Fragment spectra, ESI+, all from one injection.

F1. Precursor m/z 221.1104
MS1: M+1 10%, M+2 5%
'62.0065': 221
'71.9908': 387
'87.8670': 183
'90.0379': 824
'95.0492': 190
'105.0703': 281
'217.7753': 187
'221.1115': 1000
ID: [M+H]+ of C12H16N2S: Xylazine, Cc1cccc(C)c1NC1=NCCCS1, or an isomer much like it. Likely class: Benzene and substituted derivatives. It comes off at 25.8 min. Collision energy 53.
Structure candidates for C12H16N2S [M+H]+, most likely first: Xylazine, Cc1cccc(C)c1NC1=NCCCS1 (0.46); not listed (0.54)

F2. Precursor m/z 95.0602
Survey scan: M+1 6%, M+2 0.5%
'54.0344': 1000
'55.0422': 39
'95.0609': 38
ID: The ion is C5H7N2+. It comes off at 25.5 min. Collision energy 53.

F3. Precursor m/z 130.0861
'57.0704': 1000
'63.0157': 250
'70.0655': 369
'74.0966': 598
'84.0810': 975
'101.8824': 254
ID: C6H12NO2+; most likely C6H11NO2 as [M+H]+. No structure assigned. It comes off at 25.5 min. Collision energy 53.
Structure candidates for C6H11NO2 [M+H]+, most likely first: 2-iminohexanoic acid, CCCCC(=N)C(=O)O (0.04); 2-imino-3-methylpentanoic acid, CCC(C)C(=N)C(=O)O (0.04); Pipecolic acid, O=C(O)C1CCCCN1 (0.03); not listed (0.89)

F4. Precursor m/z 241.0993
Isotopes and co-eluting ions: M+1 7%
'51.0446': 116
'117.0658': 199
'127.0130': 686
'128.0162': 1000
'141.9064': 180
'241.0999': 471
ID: No confident match or formula. It comes off at 25.9 min. Collision energy 53.

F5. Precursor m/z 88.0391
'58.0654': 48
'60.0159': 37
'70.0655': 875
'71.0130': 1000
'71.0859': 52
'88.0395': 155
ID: The ion is C3H6NO2+. It comes off at 26.0 min. Collision energy 53.

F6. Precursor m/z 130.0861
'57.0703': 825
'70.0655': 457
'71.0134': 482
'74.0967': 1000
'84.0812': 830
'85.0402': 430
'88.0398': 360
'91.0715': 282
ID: C6H12NO2+; most likely C6H11NO2 as [M+H]+. No structure assigned. Likely class: Carboxylic acids and derivatives. It comes off at 25.9 min. Collision energy 53.
Structure candidates for C6H11NO2 [M+H]+, most likely first: Pipecolic acid, O=C(O)C1CCCCN1 (0.16); 2-iminohexanoic acid, CCCCC(=N)C(=O)O (0.04); not listed (0.80)

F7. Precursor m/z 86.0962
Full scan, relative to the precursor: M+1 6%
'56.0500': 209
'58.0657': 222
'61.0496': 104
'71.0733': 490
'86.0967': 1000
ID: The ion is C5H12N+. Likely class: Organonitrogen compounds. It comes off at 25.2 min. Collision energy 53.

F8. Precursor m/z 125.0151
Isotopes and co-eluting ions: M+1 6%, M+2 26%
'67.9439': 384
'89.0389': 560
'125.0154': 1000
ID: The ion is C7H6Cl+. May be an in-source fragment. It comes off at 26.1 min. Collision energy 53.

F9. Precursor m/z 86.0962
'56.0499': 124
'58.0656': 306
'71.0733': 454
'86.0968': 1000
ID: The ion is C5H12N+. Likely class: Organonitrogen compounds. It comes off at 26.0 min. Collision energy 53.

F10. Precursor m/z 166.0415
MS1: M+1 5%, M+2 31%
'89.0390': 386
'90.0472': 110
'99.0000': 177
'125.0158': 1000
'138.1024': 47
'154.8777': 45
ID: The ion is C9H9ClN+. Likely class: Benzene and substituted derivatives. It comes off at 25.5 min. Collision energy 53.

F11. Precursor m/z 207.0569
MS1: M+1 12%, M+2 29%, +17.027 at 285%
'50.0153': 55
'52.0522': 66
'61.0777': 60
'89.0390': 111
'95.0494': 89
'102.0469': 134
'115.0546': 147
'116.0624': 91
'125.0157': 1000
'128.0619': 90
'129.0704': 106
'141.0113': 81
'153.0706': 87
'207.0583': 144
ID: The ion is C12H12ClO+. It comes off at 25.9 min. Collision energy 53.
Structure candidates for C12H13ClO2 [M+H-H2O]+, most likely first: 2-(2-chlorophenyl)-2-hydroxycyclohexan-1-one, O=C1CCCCC1(O)c1ccccc1Cl (0.15); not listed (0.85)

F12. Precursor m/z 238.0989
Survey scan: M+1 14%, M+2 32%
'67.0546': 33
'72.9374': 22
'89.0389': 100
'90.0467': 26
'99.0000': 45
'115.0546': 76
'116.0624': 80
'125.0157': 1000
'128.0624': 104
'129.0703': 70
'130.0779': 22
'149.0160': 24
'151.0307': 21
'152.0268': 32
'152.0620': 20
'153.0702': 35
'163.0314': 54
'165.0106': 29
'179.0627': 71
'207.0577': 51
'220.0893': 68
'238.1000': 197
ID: [M+H]+, C13H16ClNO, CNC1(c2ccccc2Cl)CCCCC1=O, Ketamine [level 2]. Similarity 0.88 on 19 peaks. It comes off at 25.6 min. Collision energy 53.

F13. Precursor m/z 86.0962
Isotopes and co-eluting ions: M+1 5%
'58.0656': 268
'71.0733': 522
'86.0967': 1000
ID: The ion is C5H12N+. It comes off at 25.6 min. Collision energy 53.

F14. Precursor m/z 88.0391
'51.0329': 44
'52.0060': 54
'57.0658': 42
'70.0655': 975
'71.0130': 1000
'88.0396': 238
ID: The ion is C3H6NO2+. It comes off at 25.3 min. Collision energy 53.

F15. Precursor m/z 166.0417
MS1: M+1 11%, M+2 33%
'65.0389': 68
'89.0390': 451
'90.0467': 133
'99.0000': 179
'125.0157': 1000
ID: The ion is C9H9ClN+. It comes off at 25.9 min. Collision energy 53.

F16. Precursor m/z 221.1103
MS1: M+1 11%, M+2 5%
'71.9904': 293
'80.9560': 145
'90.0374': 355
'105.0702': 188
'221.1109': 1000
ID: C12H16N2S, seen as [M+H]+; assigned to Xylazine, Cc1cccc(C)c1NC1=NCCCS1. It comes off at 25.4 min. Collision energy 53.
Structure candidates for C12H16N2S [M+H]+, most likely first: Xylazine, Cc1cccc(C)c1NC1=NCCCS1 (0.93); not listed (0.07)

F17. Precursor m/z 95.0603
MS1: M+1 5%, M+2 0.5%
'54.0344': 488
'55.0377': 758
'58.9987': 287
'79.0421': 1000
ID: The ion is C5H7N2+. It comes off at 25.9 min. Collision energy 53.

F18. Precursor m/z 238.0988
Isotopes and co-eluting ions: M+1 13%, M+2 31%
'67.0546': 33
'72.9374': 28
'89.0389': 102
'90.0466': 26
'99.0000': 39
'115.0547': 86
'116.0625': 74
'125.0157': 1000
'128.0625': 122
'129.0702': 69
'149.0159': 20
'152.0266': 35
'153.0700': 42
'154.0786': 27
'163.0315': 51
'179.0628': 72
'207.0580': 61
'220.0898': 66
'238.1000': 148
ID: Putatively Ketamine (C13H16ClNO, [M+H]+): CNC1(c2ccccc2Cl)CCCCC1=O. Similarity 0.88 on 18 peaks. It comes off at 26.0 min. Collision energy 53.

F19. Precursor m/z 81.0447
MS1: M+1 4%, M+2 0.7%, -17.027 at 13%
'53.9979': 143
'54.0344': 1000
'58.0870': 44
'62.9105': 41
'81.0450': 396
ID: The ion is C4H5N2+. It comes off at 25.2 min. Collision energy 53.
Structure candidates for C4H4N2 [M+H]+, most likely first: Pyrimidine, c1cncnc1 (0.14); Pyrazine, c1cnccn1 (0.07); Pyridazine, c1ccnnc1 (0.03); not listed (0.76)

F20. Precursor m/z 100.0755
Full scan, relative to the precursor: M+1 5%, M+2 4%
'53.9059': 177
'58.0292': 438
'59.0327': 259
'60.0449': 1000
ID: The ion is C5H10NO+. It comes off at 25.5 min. Collision energy 53.

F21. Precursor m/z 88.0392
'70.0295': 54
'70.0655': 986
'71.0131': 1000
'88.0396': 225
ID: The ion is C3H6NO2+. It comes off at 25.6 min. Collision energy 53.

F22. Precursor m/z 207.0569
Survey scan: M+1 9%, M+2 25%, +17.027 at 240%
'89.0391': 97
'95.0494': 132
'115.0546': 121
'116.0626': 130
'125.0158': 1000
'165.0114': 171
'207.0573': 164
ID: The ion is C12H12ClO+. It comes off at 25.5 min. Collision energy 53.

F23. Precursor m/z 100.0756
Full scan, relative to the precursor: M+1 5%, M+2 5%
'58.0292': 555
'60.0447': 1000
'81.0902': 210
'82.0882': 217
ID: The ion is C5H10NO+. It comes off at 25.9 min. Collision energy 53.
Structure candidates for C5H9NO [M+H]+, most likely first: alpha-Valerolactam, CCCC1NC1=O (0.10); 1-propylaziridin-2-one, CCCN1CC1=O (0.06); N-but-3-ynyl-N-methylhydroxylamine, C#CCCN(C)O (0.04); not listed (0.80)

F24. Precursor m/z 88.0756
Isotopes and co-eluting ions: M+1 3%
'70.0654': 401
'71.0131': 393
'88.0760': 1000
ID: C4H10NO+; most likely C4H9NO as [M+H]+. No structure assigned. It comes off at 25.8 min. Collision energy 53.
Structure candidates for C4H9NO [M+H]+, most likely first: 2-(1-Aziridinyl)ethanol, OCCN1CC1 (0.17); pyrrolidin-3-ol, OC1CCNC1 (0.06); Morpholine, C1COCCN1 (0.06); 3-aminobutan-2-one, CC(=O)C(C)N (0.04); not listed (0.67)

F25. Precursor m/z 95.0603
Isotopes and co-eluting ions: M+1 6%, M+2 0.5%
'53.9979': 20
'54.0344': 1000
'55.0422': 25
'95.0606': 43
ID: The ion is C5H7N2+. It comes off at 25.9 min. Collision energy 53.

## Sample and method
Organism: Rattus norvegicus
MS platform: Thermo Q Exactive Orbitrap
Run details: health: control (group housed); material: serum; time: 3 weeks treatment; treatment: fluoxetine; dose: 15 mg/kg/day; group: Control
Title: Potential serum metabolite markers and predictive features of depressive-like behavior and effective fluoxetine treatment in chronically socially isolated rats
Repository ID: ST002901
